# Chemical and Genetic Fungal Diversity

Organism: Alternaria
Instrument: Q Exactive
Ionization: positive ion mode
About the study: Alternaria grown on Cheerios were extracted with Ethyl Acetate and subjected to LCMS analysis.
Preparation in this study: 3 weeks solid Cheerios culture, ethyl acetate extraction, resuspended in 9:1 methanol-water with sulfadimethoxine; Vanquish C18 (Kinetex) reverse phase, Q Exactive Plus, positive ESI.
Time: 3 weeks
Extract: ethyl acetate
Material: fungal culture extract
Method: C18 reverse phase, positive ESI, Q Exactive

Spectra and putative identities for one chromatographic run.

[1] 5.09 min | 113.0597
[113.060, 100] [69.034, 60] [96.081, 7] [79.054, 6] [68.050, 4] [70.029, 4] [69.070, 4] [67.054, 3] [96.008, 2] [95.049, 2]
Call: Composition C6H9O2+; not identified further. Estimated probability 1.00.
Possible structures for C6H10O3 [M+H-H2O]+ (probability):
- (Hydroxyethyl)methacrylate, C=C(C)C(=O)OCCO (39%)
- other (61%)
Peaks:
- 67.054 = C5H7+ (loss of CH2O2)
- 69.034 = C4H5O+ (loss of C2H4O)
- 69.070 = C5H9+ (loss of CO2)
- 113.060 = precursor

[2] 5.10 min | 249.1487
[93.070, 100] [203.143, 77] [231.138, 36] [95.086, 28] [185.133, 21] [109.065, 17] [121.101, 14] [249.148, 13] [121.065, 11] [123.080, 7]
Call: Likely formula C15H20O3 ([M+H]+, ion C15H21O3+). Likely class: Prenol lipids. Estimated probability 0.83.
Peaks:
- 93.070 = C7H9+ (loss of C8H12O3)
- 95.086 = C7H11+ (loss of C8H10O3)
- 109.065 = C7H9O+ (loss of C8H12O2)
- 121.065 = C8H9O+ (loss of C7H12O2)
- 121.101 = C9H13+ (loss of C6H8O3)
- 123.080 = C8H11O+ (loss of C7H10O2)
- 185.133 = C14H17+ (loss of CH2O2 + H2O)
- 203.143 = C14H19O+ (loss of CH2O2)
- 231.138 = C15H19O2+ (loss of H2O)
- 249.148 = precursor

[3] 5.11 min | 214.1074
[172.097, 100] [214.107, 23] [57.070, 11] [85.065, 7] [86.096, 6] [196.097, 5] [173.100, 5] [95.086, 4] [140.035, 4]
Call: Composition C10H16NO4+; not identified further. Estimated probability 1.00.
Peaks:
- 57.070 = C4H9+ (loss of C6H7NO4)
- 85.065 = C5H9O+ (loss of C5H7NO3)
- 86.096 = C5H12N+ (loss of C5H4O4)
- 172.097 = C8H14NO3+ (loss of C2H2O)
- 196.097 = C10H14NO3+ (loss of H2O)
- 214.107 = precursor

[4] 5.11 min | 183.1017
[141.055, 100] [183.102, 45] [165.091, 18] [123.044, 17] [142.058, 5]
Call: Likely formula C10H14O3 ([M+H]+, ion C10H15O3+). Estimated probability 0.97.
Possible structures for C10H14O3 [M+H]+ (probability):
- CC1CCC2=C(CC(O)CC2=O)O1 (in silico) (6%)
- CC1CCC2=C(O1)C(O)CCC2=O (in silico) (6%)
- CC(C)C1CC2=C(OCCO2)C1=O (3%)
- Phomopone A, CC1CCC2=C(CCC(O)C2=O)O1 (3%)
- CC1CC(O)C2=C(CCCC2=O)O1 (in silico) (3%)
- other (79%)
Peaks:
- 123.044 = C7H7O2+ (loss of C3H8O)
- 141.055 = C7H9O3+ (loss of C3H6)
- 165.091 = C10H13O2+ (loss of H2O)
- 183.102 = precursor

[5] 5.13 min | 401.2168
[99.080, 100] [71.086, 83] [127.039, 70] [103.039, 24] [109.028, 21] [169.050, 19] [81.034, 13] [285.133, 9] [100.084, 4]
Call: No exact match. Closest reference: Acyl-sugar G3:18:0(6,7,5), CCC(C)CCC(=O)OC1C(CO)OC(OC(=O)CC(C)C)C(O)C1OC(=O)CCC(C)C ([M+H-H2O]+ 457.2796), shifted by -56.0626 (-C4H8). (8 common, 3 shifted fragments) Ion formula C20H33O8+. The link is tentative.
Peaks:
- 99.080 = C6H11O+
- 109.028 = C6H5O2+
- 127.039 = C6H7O3+
- 169.050 = C8H9O4+
- 285.133 = C14H21O6+ (loss of C6H12O2)

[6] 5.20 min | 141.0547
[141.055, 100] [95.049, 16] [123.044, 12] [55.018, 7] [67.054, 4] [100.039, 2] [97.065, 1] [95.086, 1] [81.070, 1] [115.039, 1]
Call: Likely formula C7H8O3 ([M+H]+, ion C7H9O3+). Estimated probability 0.97.
Peaks:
- 55.018 = C3H3O+ (loss of C4H6O2)
- 67.054 = C5H7+ (loss of C2H2O3)
- 95.049 = C6H7O+ (loss of CH2O2)
- 97.065 = C6H9O+ (loss of CO2)
- 115.039 = C5H7O3+ (loss of C2H2)
- 123.044 = C7H7O2+ (loss of H2O)
- 141.055 = precursor

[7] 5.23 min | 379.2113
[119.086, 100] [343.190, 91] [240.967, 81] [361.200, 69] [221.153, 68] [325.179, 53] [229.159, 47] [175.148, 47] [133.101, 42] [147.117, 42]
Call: Composition C21H31O6+; not identified further. Estimated probability 0.99.
Peaks:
- 119.086 = C9H11+
- 133.101 = C10H13+
- 147.117 = C11H15+
- 175.148 = C13H19+
- 221.153 = C14H21O2+ (loss of C7H10O4)
- 229.159 = C16H21O+ (loss of C5H10O5)
- 325.179 = C21H25O3+ (loss of 3 H2O)
- 343.190 = C21H27O4+ (loss of 2 H2O)
- 361.200 = C21H29O5+ (loss of H2O)

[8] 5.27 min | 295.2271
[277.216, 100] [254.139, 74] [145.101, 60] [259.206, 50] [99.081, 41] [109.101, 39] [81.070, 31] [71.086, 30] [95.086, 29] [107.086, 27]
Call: Composition C18H31O3+; not identified further. Estimated probability 1.00.
Peaks:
- 71.086 = C5H11+
- 81.070 = C6H9+
- 95.086 = C7H11+
- 99.081 = C6H11O+ (loss of C12H20O2)
- 107.086 = C8H11+ (loss of C10H20O3)
- 109.101 = C8H13+ (loss of C10H18O3)
- 145.101 = C11H13+ (loss of C7H18O3)
- 259.206 = C18H27O+ (loss of 2 H2O)
- 277.216 = C18H29O2+ (loss of H2O)

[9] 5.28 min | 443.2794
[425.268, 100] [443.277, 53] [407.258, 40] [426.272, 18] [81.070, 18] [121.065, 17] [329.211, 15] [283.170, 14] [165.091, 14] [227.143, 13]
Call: Composition C27H39O5+; not identified further. Estimated probability 1.00.
Peaks:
- 81.070 = C6H9+
- 121.065 = C8H9O+
- 165.091 = C10H13O2+
- 227.143 = C16H19O+
- 283.170 = C19H23O2+ (loss of C8H16O3)
- 329.211 = C21H29O3+ (loss of C6H10O2)
- 407.258 = C27H35O3+ (loss of 2 H2O)
- 425.268 = C27H37O4+ (loss of H2O)
- 443.277 = precursor

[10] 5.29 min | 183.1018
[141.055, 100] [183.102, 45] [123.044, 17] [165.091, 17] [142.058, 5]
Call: Likely formula C10H14O3 ([M+H]+, ion C10H15O3+). Estimated probability 0.97.
Possible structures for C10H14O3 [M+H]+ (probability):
- CC1CCC2=C(CC(O)CC2=O)O1 (in silico) (6%)
- CC1CCC2=C(O1)C(O)CCC2=O (in silico) (6%)
- CC(C)C1CC2=C(OCCO2)C1=O (3%)
- Phomopone A, CC1CCC2=C(CCC(O)C2=O)O1 (3%)
- CC1CC(O)C2=C(CCCC2=O)O1 (in silico) (3%)
- other (79%)
Peaks:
- 123.044 = C7H7O2+ (loss of C3H8O)
- 141.055 = C7H9O3+ (loss of C3H6)
- 165.091 = C10H13O2+ (loss of H2O)
- 183.102 = precursor

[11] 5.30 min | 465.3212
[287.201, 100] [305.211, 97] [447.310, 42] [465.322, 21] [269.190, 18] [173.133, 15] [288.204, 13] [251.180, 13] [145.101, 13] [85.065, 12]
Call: Composition C27H45O6+; not identified further. Likely class: Steroids and steroid derivatives. Estimated probability 1.00.
Peaks:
- 85.065 = C5H9O+
- 145.101 = C11H13+
- 173.133 = C13H17+
- 251.180 = C19H23+
- 287.201 = C19H27O2+ (loss of C8H18O4)
- 305.211 = C19H29O3+ (loss of C8H16O3)
- 447.310 = C27H43O5+ (loss of H2O)
- 465.322 = precursor

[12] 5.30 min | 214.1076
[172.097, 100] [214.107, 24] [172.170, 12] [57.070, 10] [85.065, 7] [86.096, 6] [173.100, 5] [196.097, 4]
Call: Composition C10H16NO4+; not identified further. May be an in-source fragment. Estimated probability 1.00.
Peaks:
- 57.070 = C4H9+ (loss of C6H7NO4)
- 85.065 = C5H9O+ (loss of C5H7NO3)
- 86.096 = C5H12N+ (loss of C5H4O4)
- 172.097 = C8H14NO3+ (loss of C2H2O)
- 196.097 = C10H14NO3+ (loss of H2O)
- 214.107 = precursor

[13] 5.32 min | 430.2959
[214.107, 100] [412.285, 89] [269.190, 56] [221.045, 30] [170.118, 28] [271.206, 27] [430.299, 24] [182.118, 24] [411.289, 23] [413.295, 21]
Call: Composition C26H40NO4+; not identified further. Estimated probability 1.00.
Peaks:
- 170.118 = C9H16NO2+
- 182.118 = C10H16NO2+
- 214.107 = C10H16NO4+
- 269.190 = C19H25O+ (loss of C7H15NO3)
- 271.206 = C19H27O+ (loss of C7H13NO3)
- 412.285 = C26H38NO3+ (loss of H2O)
- 430.299 = precursor

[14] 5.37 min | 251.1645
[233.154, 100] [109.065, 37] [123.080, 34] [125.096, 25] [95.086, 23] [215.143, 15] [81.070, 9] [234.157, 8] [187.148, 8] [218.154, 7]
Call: Likely formula C15H22O3 ([M+H]+, ion C15H23O3+). Estimated probability 0.75.
Peaks:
- 81.070 = C6H9+ (loss of C9H14O3)
- 95.086 = C7H11+ (loss of C8H12O3)
- 109.065 = C7H9O+ (loss of C8H14O2)
- 123.080 = C8H11O+ (loss of C7H12O2)
- 125.096 = C8H13O+ (loss of C7H10O2)
- 187.148 = C14H19+ (loss of CH2O2 + H2O)
- 215.143 = C15H19O+ (loss of 2 H2O)
- 233.154 = C15H21O2+ (loss of H2O)

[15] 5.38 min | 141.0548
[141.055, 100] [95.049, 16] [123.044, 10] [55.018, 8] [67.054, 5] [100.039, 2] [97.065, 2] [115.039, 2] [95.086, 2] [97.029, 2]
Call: Composition C7H9O3+; not identified further. Estimated probability 1.00.
Peaks:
- 55.018 = C3H3O+ (loss of C4H6O2)
- 67.054 = C5H7+ (loss of C2H2O3)
- 95.049 = C6H7O+ (loss of CH2O2)
- 97.029 = C5H5O2+ (loss of C2H4O)
- 97.065 = C6H9O+ (loss of CO2)
- 115.039 = C5H7O3+ (loss of C2H2)
- 123.044 = C7H7O2+ (loss of H2O)
- 141.055 = precursor

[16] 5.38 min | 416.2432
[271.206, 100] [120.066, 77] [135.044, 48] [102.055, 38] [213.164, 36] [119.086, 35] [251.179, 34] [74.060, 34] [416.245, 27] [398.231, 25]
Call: Composition C24H34NO5+; not identified further. Estimated probability 0.99.
Peaks:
- 74.060 = C3H8NO+
- 102.055 = C4H8NO2+
- 119.086 = C9H11+
- 120.066 = C4H10NO3+
- 135.044 = C8H7O2+
- 213.164 = C16H21+
- 251.179 = C19H23+ (loss of C5H11NO5)
- 271.206 = C19H27O+ (loss of C5H7NO4)
- 416.245 = precursor

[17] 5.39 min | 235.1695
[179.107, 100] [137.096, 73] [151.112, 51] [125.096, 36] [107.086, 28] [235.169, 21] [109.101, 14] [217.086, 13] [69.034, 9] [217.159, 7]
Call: Composition C15H23O2+; not identified further. Estimated probability 1.00.
Peaks:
- 69.034 = C4H5O+ (loss of C11H18O)
- 107.086 = C8H11+ (loss of C7H12O2)
- 109.101 = C8H13+ (loss of C7H10O2)
- 125.096 = C8H13O+ (loss of C7H10O)
- 137.096 = C9H13O+ (loss of C6H10O)
- 151.112 = C10H15O+ (loss of C5H8O)
- 179.107 = C11H15O2+ (loss of C4H8)
- 217.159 = C15H21O+ (loss of H2O)
- 235.169 = precursor

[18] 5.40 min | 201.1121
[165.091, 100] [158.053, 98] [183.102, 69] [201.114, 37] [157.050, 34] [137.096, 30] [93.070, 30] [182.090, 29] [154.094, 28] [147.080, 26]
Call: Likely formula C10H16O4 ([M+H]+, ion C10H17O4+). Estimated probability 0.94.
Peaks:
- 93.070 = C7H9+ (loss of C3H8O4)
- 137.096 = C9H13O+ (loss of CH2O2 + H2O)
- 147.080 = C10H11O+ (loss of 3 H2O)
- 157.050 = C7H9O4+ (loss of C3H8)
- 165.091 = C10H13O2+ (loss of 2 H2O)
- 183.102 = C10H15O3+ (loss of H2O)
- 201.114 = precursor

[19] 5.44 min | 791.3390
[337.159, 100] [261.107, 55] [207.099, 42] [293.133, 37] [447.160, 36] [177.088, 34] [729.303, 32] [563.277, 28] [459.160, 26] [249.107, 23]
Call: Unknown.

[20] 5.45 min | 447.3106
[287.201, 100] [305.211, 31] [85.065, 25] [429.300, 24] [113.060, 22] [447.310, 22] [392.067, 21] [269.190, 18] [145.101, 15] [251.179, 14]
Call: Composition C27H43O5+; not identified further. Estimated probability 1.00.
Peaks:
- 85.065 = C5H9O+
- 113.060 = C6H9O2+
- 145.101 = C11H13+
- 269.190 = C19H25O+ (loss of C8H18O4)
- 287.201 = C19H27O2+ (loss of C8H16O3)
- 305.211 = C19H29O3+ (loss of C8H14O2)
- 429.300 = C27H41O4+ (loss of H2O)
- 447.310 = precursor

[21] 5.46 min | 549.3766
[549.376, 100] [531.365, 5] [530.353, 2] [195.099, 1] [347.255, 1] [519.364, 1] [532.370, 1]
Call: Likely formula C30H54O7 ([M+Na]+, ion C30H54NaO7+). Estimated probability 0.95.
Possible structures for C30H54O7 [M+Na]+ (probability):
- CC(=CCCC=C(C)CC(O)C(O)C1(C)CCC(C(C)(C)O)O1)CCC(O)C1(C)CCC(C(C)(C)O)O1 (in silico) (4%)
- CC(C)C(CCC(C)C1CC(O)C2C1(C)CCC1C2(O)CC(O)C2(O)CC(O)CCC12C)C(O)C(C)O (4%)
- CC(=CCCC(C)(O)C(O)CCC(C)=CCCC=C(C)CC(O)C(O)C(C)(O)CCC=C(C)CO)CO (in silico) (3%)
- other (89%)
Peaks:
- 195.099 = C9H16NaO3+
- 347.255 = C20H36NaO3+
- 519.364 = C29H52NaO6+ (loss of CH2O)
- 531.365 = C30H52NaO6+ (loss of H2O)
- 549.376 = precursor

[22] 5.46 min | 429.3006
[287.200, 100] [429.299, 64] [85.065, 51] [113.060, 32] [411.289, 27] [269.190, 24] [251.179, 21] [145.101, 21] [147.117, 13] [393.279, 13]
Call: Composition C27H41O4+; not identified further. Estimated probability 1.00.
Peaks:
- 85.065 = C5H9O+
- 113.060 = C6H9O2+
- 145.101 = C11H13+
- 147.117 = C11H15+
- 251.179 = C19H23+ (loss of C8H18O4)
- 269.190 = C19H25O+ (loss of C8H16O3)
- 287.200 = C19H27O2+ (loss of C8H14O2)
- 393.279 = C27H37O2+ (loss of 2 H2O)
- 411.289 = C27H39O3+ (loss of H2O)
- 429.299 = precursor

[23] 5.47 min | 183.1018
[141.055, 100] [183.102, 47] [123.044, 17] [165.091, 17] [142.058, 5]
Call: Composition C10H15O3+; not identified further. Estimated probability 1.00.
Peaks:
- 123.044 = C7H7O2+ (loss of C3H8O)
- 141.055 = C7H9O3+ (loss of C3H6)
- 165.091 = C10H13O2+ (loss of H2O)
- 183.102 = precursor

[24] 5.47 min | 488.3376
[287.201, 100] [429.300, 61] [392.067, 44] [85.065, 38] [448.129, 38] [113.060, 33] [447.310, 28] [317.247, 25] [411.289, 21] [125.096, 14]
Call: Composition C29H46NO5+; not identified further. Another ion of the same compound would help confirm this. Estimated probability 0.92.
Peaks:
- 85.065 = C5H9O+
- 113.060 = C6H9O2+
- 125.096 = C8H13O+
- 287.201 = C19H27O2+
- 317.247 = C21H33O2+ (loss of C8H13NO3)
- 411.289 = C27H39O3+ (loss of C2H7NO2)
- 429.300 = C27H41O4+ (loss of C2H5NO)
- 447.310 = C27H43O5+ (loss of C2H3N)

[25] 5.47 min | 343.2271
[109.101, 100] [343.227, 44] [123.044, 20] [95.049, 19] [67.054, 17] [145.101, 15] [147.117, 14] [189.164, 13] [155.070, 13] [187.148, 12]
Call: Composition C22H31O3+; not identified further. Likely class: Prenol lipids. Estimated probability 1.00.
Peaks:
- 67.054 = C5H7+
- 95.049 = C6H7O+
- 109.101 = C8H13+
- 123.044 = C7H7O2+
- 145.101 = C11H13+ (loss of C11H18O3)
- 147.117 = C11H15+ (loss of C11H16O3)
- 155.070 = C8H11O3+ (loss of C14H20)
- 187.148 = C14H19+ (loss of C8H12O3)
- 189.164 = C14H21+ (loss of C8H10O3)
- 343.227 = precursor

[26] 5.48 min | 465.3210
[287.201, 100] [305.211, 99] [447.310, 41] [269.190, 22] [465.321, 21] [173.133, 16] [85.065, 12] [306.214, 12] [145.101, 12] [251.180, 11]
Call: Composition C27H45O6+; not identified further. Likely class: Steroids and steroid derivatives. Estimated probability 1.00.
Peaks:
- 85.065 = C5H9O+
- 145.101 = C11H13+
- 173.133 = C13H17+
- 251.180 = C19H23+
- 287.201 = C19H27O2+ (loss of C8H18O4)
- 305.211 = C19H29O3+ (loss of C8H16O3)
- 447.310 = C27H43O5+ (loss of H2O)
- 465.321 = precursor

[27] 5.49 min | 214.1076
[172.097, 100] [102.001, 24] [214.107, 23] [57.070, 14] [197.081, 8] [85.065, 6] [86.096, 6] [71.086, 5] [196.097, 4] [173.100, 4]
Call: Composition C10H16NO4+; not identified further. Estimated probability 1.00.
Peaks:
- 57.070 = C4H9+ (loss of C6H7NO4)
- 71.086 = C5H11+ (loss of C5H5NO4)
- 85.065 = C5H9O+ (loss of C5H7NO3)
- 86.096 = C5H12N+ (loss of C5H4O4)
- 172.097 = C8H14NO3+ (loss of C2H2O)
- 196.097 = C10H14NO3+ (loss of H2O)
- 197.081 = C10H13O4+ (loss of NH3)
- 214.107 = precursor

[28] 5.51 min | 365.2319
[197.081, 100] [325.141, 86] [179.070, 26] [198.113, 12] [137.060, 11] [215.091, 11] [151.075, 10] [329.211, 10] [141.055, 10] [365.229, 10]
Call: Likely formula C21H32O5 ([M+H]+, ion C21H33O5+). Estimated probability 0.92.
Peaks:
- 137.060 = C8H9O2+
- 141.055 = C7H9O3+
- 151.075 = C9H11O2+
- 179.070 = C10H11O3+ (loss of C11H22O2)
- 197.081 = C10H13O4+ (loss of C11H20O)
- 215.091 = C10H15O5+ (loss of C11H18)
- 329.211 = C21H29O3+ (loss of 2 H2O)
- 365.229 = precursor

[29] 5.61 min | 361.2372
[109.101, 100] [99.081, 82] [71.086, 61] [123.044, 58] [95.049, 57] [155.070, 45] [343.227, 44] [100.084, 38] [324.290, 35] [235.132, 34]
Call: Composition C22H33O4+; not identified further. Likely class: Prenol lipids. Estimated probability 1.00.
Peaks:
- 71.086 = C5H11+
- 95.049 = C6H7O+
- 99.081 = C6H11O+
- 109.101 = C8H13+
- 123.044 = C7H7O2+
- 155.070 = C8H11O3+
- 235.132 = C14H19O3+ (loss of C8H14O)
- 343.227 = C22H31O3+ (loss of H2O)

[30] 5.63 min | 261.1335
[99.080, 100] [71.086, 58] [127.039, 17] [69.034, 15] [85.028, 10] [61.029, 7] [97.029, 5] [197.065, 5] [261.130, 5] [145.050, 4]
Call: Composition C12H21O6+; not identified further. Estimated probability 1.00.
Peaks:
- 61.029 = C2H5O2+
- 69.034 = C4H5O+ (loss of C8H16O5)
- 71.086 = C5H11+ (loss of C7H10O6)
- 85.028 = C4H5O2+ (loss of C8H16O4)
- 97.029 = C5H5O2+ (loss of C7H16O4)
- 99.080 = C6H11O+ (loss of C6H10O5)
- 127.039 = C6H7O3+ (loss of C6H14O3)

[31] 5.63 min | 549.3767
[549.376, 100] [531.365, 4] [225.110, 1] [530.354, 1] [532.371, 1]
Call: Likely formula C30H54O7 ([M+Na]+, ion C30H54NaO7+). Estimated probability 0.97.
Possible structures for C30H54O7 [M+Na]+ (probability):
- CC(=CCCC=C(C)CC(O)C(O)C1(C)CCC(C(C)(C)O)O1)CCC(O)C1(C)CCC(C(C)(C)O)O1 (in silico) (4%)
- CC(C)C(CCC(C)C1CC(O)C2C1(C)CCC1C2(O)CC(O)C2(O)CC(O)CCC12C)C(O)C(C)O (4%)
- CC(=CCCC(C)(O)C(O)CCC(C)=CCCC=C(C)CC(O)C(O)C(C)(O)CCC=C(C)CO)CO (in silico) (3%)
- other (89%)
Peaks:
- 225.110 = C10H18NaO4+
- 531.365 = C30H52NaO6+ (loss of H2O)
- 549.376 = precursor

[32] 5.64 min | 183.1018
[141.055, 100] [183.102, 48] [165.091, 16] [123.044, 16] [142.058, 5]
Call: Composition C10H15O3+; not identified further. Estimated probability 1.00.
Peaks:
- 123.044 = C7H7O2+ (loss of C3H8O)
- 141.055 = C7H9O3+ (loss of C3H6)
- 165.091 = C10H13O2+ (loss of H2O)
- 183.102 = precursor

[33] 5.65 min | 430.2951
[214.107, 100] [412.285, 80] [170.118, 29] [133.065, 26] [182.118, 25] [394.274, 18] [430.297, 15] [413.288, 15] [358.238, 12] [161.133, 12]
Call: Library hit: C1(C)OC1(C)C1C=CC2CC(C)CC(C)C2C1C(=O)c1c(O)c(C(C)CC)n(C)c1O; C26H39NO4; [M+H]+.
Peaks:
- 161.133 = C12H17+
- 170.118 = C9H16NO2+ from *c1c(O)c(C(C)CC)n(C)c1O
- 182.118 = C10H16NO2+
- 214.107 = C10H16NO4+
- 358.238 = C22H32NO3+ from *C1C=CC2CC(C)CC(C)C2C1C(=O)c1c(O)c(C(C)CC)n(C)c1O
- 394.274 = C26H36NO2+ (loss of 2 H2O)
- 412.285 = C26H38NO3+ (loss of H2O)
- 430.297 = precursor

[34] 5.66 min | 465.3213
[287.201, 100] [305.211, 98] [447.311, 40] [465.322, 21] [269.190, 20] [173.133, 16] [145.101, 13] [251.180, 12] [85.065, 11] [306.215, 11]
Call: Composition C27H45O6+; not identified further. Likely class: Steroids and steroid derivatives. Estimated probability 1.00.
Peaks:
- 85.065 = C5H9O+
- 145.101 = C11H13+
- 173.133 = C13H17+
- 251.180 = C19H23+
- 287.201 = C19H27O2+ (loss of C8H18O4)
- 305.211 = C19H29O3+ (loss of C8H16O3)
- 447.311 = C27H43O5+ (loss of H2O)
- 465.322 = precursor

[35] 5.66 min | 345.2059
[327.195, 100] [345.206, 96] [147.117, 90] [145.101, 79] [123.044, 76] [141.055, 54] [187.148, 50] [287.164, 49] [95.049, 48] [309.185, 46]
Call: Composition C21H29O4+; not identified further. Estimated probability 1.00.
Peaks:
- 95.049 = C6H7O+
- 123.044 = C7H7O2+
- 141.055 = C7H9O3+
- 145.101 = C11H13+
- 147.117 = C11H15+ (loss of C10H14O4)
- 187.148 = C14H19+ (loss of C7H10O4)
- 287.164 = C18H23O3+ (loss of C3H6O)
- 309.185 = C21H25O2+ (loss of 2 H2O)
- 327.195 = C21H27O3+ (loss of H2O)
- 345.206 = precursor

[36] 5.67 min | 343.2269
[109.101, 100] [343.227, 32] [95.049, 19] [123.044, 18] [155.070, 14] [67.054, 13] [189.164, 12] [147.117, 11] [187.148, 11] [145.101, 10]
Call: Composition C22H31O3+; not identified further. Likely class: Prenol lipids. Estimated probability 1.00.
Peaks:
- 67.054 = C5H7+
- 95.049 = C6H7O+
- 109.101 = C8H13+
- 123.044 = C7H7O2+
- 145.101 = C11H13+ (loss of C11H18O3)
- 147.117 = C11H15+ (loss of C11H16O3)
- 155.070 = C8H11O3+ (loss of C14H20)
- 187.148 = C14H19+ (loss of C8H12O3)
- 189.164 = C14H21+ (loss of C8H10O3)
- 343.227 = precursor

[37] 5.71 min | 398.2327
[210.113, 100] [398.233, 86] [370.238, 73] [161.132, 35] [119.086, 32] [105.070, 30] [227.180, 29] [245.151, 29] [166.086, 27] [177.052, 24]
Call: Likely formula C24H31NO4 ([M+H]+, ion C24H32NO4+). Estimated probability 0.94.
Possible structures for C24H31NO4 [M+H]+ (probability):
- Altercrasin E, CC=CC1C=C2C=CC3CC(C)CCC3C2(C)C(=O)C12C(=O)NC(C(C)O)C2=O (10%)
- CC=CC=CC1C=CC2CC(C)C=CC2C1(C)C(O)=C1C(=O)NC(C(C)O)C1=O (in silico) (10%)
- other (80%)
Peaks:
- 105.070 = C8H9+
- 119.086 = C9H11+
- 161.132 = C12H17+
- 166.086 = C9H12NO2+
- 210.113 = C11H16NO3+ (loss of C13H16O)
- 227.180 = C17H23+ (loss of C7H9NO4)
- 370.238 = C23H32NO3+ (loss of CO)
- 398.233 = precursor

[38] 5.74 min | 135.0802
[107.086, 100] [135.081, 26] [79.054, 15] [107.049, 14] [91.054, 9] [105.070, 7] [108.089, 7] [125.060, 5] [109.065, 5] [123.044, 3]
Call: Composition C9H11O+; not identified further. Likely class: Benzene and substituted derivatives. Estimated probability 1.00.
Peaks:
- 79.054 = C6H7+ (loss of C3H4O)
- 91.054 = C7H7+ (loss of C2H4O)
- 105.070 = C8H9+ (loss of CH2O)
- 107.049 = C7H7O+ (loss of C2H4)
- 107.086 = C8H11+ (loss of CO)
- 109.065 = C7H9O+ (loss of C2H2)
- 135.081 = precursor
